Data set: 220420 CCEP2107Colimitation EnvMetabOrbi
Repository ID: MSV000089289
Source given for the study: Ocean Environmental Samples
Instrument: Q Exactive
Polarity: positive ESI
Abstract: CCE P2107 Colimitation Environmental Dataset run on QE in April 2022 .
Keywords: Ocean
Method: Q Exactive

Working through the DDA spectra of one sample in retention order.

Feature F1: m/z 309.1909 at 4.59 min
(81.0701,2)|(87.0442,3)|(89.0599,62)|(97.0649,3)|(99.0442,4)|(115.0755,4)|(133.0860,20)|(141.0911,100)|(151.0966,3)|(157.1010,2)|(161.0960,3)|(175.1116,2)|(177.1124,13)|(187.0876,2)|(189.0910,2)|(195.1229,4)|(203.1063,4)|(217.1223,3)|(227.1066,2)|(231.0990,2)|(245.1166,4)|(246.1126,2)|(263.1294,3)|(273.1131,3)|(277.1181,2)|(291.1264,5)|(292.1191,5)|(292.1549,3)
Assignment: Likely formula C14H28O7 ([M+H]+, ion C14H29O7+).

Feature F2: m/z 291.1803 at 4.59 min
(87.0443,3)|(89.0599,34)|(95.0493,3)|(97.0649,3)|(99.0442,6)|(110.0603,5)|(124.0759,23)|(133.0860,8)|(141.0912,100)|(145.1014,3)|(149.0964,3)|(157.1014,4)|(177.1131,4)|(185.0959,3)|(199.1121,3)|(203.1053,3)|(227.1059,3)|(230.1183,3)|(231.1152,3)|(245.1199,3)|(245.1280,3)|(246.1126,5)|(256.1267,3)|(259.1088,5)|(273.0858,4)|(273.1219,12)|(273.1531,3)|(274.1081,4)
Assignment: Likely formula C14H26O6 ([M+H]+, ion C14H27O6+).

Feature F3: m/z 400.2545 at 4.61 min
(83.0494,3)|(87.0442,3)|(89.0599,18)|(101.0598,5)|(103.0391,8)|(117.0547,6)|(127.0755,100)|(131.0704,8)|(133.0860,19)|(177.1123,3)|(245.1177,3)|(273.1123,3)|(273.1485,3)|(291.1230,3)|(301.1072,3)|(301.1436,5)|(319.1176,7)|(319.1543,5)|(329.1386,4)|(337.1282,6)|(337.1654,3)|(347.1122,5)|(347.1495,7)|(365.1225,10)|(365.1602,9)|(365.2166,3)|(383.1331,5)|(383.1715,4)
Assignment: Likely formula C17H34O9 ([M+NH4]+, ion C17H38NO9+).

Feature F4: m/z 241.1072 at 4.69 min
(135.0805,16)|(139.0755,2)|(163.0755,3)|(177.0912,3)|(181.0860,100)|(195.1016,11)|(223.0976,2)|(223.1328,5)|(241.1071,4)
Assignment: Likely formula C12H16O5 ([M+H]+, ion C12H17O5+).

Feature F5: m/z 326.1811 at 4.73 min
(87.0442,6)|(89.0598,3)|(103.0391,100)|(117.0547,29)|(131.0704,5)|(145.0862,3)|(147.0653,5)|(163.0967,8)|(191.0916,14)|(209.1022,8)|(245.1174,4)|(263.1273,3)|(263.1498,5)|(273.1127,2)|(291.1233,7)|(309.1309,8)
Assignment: Likely formula C13H24O8 ([M+NH4]+, ion C13H28NO8+).

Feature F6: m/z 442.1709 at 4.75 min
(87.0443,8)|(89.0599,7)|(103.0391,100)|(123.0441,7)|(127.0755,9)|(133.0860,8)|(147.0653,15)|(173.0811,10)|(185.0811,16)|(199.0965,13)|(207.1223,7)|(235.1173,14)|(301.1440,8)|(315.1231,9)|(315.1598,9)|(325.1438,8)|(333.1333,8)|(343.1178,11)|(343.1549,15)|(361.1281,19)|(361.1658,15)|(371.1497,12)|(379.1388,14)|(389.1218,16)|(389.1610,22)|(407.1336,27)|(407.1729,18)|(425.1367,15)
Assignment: Likely formula C20H24O10 ([M+NH4]+, ion C20H28NO10+).

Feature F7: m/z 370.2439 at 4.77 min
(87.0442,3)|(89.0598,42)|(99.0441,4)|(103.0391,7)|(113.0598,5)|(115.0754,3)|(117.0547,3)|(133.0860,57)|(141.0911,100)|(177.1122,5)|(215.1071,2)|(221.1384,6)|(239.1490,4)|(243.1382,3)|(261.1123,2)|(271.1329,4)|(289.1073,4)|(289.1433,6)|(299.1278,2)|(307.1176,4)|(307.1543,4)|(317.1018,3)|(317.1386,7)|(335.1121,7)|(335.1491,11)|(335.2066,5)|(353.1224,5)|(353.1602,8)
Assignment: Likely formula C16H32O8 ([M+NH4]+, ion C16H36NO8+).

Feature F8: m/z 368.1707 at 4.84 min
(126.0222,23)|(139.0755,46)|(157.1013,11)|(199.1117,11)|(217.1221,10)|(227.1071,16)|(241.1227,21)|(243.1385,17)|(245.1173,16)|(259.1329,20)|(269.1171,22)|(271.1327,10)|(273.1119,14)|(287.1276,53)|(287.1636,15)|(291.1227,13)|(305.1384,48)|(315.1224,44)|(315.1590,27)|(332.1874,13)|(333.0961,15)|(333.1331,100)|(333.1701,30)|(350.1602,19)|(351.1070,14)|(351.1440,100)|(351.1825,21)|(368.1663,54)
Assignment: Not annotated.

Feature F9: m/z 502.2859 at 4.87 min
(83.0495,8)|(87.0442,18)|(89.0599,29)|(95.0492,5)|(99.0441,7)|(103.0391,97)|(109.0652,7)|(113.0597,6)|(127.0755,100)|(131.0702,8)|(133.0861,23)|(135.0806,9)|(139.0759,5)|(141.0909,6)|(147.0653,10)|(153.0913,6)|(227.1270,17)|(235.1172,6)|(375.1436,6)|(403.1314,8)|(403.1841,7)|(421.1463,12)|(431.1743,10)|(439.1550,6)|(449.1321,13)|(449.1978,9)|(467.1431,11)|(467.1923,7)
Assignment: Likely formula C21H40O12 ([M+NH4]+, ion C21H44NO12+).

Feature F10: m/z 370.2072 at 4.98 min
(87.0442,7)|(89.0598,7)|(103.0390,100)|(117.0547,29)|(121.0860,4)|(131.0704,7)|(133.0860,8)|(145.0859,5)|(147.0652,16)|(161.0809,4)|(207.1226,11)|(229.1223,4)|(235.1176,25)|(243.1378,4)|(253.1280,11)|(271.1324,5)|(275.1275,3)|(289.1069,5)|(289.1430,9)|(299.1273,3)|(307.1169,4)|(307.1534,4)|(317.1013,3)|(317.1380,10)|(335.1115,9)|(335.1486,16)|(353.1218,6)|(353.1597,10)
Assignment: Likely formula C15H28O9 ([M+NH4]+, ion C15H32NO9+). Likely class: Carboxylic acids and derivatives.

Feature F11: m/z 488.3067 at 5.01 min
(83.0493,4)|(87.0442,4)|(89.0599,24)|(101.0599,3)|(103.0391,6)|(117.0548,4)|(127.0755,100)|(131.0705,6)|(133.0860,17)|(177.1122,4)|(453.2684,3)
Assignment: Likely formula C21H42O11 ([M+NH4]+, ion C21H46NO11+).

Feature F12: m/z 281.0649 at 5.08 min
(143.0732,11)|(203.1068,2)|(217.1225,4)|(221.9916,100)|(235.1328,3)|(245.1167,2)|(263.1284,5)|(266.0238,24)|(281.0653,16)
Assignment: Ion formula C13H18BrN2+; adduct and structure open.
Candidates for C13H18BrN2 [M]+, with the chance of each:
  2-(5-bromo-1H-indol-3-yl)ethyl-trimethylazanium, C[N+](C)(C)CCc1c[nH]c2ccc(Br)cc12, p=0.07
  C[N+](C)(C)CCc1c[nH]c2cc(Br)ccc12 (in silico), p=0.06
  other, p=0.87

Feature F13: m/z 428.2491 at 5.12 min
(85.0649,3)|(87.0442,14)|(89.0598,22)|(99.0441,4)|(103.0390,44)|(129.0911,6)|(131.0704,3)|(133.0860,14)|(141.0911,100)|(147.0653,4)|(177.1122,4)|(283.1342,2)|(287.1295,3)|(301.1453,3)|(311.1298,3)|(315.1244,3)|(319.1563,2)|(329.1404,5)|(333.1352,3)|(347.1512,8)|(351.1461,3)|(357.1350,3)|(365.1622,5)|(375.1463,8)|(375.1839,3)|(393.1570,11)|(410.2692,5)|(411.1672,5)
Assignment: Likely formula C18H34O10 ([M+NH4]+, ion C18H38NO10+).

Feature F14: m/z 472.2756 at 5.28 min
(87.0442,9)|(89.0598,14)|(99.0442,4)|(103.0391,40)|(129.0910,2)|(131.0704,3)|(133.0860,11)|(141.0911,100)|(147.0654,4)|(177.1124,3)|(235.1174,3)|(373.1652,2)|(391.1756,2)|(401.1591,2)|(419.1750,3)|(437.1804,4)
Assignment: Likely formula C20H38O11 ([M+NH4]+, ion C20H42NO11+).

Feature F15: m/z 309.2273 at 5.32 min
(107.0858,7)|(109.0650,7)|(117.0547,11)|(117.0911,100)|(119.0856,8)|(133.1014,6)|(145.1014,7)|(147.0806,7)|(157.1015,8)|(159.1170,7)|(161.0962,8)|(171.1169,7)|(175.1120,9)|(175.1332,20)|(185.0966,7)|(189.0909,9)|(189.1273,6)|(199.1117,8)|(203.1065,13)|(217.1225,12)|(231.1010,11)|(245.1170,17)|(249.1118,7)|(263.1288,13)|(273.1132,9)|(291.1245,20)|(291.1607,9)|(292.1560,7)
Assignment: Likely formula C15H32O6 ([M+H]+, ion C15H33O6+).

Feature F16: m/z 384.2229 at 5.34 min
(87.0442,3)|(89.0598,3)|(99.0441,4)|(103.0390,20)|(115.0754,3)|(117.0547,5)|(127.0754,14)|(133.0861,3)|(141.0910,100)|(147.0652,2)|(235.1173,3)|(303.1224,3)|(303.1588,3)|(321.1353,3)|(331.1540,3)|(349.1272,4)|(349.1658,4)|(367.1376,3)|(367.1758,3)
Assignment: Likely formula C16H30O9 ([M+NH4]+, ion C16H34NO9+).
Candidates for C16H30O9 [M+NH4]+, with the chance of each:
  CC(C)(C)OC(=O)COCCOCCOCCOCCOCC(=O)O, p=0.10
  other, p=0.90

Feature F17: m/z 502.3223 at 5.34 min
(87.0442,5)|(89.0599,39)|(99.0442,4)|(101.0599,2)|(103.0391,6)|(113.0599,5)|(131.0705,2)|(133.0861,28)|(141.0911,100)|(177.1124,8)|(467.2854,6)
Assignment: Likely formula C22H44O11 ([M+NH4]+, ion C22H48NO11+).

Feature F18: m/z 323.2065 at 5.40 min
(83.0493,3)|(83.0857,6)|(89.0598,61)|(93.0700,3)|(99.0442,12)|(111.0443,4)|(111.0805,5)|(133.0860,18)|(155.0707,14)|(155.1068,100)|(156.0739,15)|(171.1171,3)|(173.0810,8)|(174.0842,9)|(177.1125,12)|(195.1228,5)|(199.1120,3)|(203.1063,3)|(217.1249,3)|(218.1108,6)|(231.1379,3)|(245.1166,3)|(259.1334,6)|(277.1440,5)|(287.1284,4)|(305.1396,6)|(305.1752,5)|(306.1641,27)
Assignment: Likely formula C15H30O7 ([M+H]+, ion C15H31O7+).

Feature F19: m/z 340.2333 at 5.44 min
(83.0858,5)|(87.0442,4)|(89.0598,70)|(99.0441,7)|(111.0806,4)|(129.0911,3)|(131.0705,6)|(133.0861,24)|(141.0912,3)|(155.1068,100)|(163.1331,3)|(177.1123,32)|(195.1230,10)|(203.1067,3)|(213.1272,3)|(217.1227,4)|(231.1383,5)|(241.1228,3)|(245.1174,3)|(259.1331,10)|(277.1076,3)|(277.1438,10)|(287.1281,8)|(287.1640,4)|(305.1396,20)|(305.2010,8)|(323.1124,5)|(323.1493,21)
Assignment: Likely formula C15H30O7 ([M+NH4]+, ion C15H34NO7+).

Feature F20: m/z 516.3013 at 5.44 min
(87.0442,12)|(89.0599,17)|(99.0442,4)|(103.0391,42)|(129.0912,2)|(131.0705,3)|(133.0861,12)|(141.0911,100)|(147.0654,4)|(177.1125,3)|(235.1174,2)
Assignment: Likely formula C22H42O12 ([M+NH4]+, ion C22H46NO12+).
